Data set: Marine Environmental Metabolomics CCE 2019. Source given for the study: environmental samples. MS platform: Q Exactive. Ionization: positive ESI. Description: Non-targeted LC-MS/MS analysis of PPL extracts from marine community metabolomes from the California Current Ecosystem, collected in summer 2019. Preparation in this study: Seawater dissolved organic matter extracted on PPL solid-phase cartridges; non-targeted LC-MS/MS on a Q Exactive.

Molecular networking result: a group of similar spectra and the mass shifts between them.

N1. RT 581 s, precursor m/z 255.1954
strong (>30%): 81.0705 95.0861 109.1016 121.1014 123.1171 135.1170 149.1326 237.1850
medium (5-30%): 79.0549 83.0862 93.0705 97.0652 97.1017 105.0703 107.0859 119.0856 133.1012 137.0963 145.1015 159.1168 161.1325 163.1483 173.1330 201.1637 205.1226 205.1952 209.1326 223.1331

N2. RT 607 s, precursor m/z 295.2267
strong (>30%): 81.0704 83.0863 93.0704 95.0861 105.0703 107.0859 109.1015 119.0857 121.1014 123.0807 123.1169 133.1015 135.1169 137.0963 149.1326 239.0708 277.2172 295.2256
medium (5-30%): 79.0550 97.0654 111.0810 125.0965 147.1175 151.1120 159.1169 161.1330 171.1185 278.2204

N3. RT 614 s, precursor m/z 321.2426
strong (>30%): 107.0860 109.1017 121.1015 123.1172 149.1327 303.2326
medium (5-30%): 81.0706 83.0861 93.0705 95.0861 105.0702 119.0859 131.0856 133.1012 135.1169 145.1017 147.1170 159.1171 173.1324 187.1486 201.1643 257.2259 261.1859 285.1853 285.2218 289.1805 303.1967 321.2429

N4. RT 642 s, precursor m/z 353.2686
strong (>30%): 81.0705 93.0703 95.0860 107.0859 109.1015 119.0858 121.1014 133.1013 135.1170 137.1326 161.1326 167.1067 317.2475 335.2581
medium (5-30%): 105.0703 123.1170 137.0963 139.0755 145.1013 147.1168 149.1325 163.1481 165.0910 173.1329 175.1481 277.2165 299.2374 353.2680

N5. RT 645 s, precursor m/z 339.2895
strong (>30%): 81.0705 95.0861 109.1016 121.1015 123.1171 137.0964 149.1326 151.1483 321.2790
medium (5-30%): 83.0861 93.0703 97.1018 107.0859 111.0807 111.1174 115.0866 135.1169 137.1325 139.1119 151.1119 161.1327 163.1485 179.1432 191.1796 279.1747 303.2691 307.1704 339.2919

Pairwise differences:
N1 to N2: +40.0313, +C3H4
N2 to N3: +26.0158, +C2H2
N2 to N5: +44.0627, +C3H8
N2 to N4: +58.0418, +C3H6O

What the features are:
N2: Level 3: C18H30O3 | [M+H]+ | FA 18:3;O or isomer. (fatty acid)
N1: Ion formula C15H27O3+; adduct and structure open.
N3: C20H33O3+; most likely C20H32O3 as [M+H]+. No structure assigned. Class: Prenol lipids.
N5: Level 3: related to FA 18:2, with +C3H6O (+58.0419 Da). (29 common, 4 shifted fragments) So [M+H]+ of C21H38O3. The formula is firmer than the structure.
N4: C21H37O4+; most likely C21H36O4 as [M+H]+. No structure assigned.
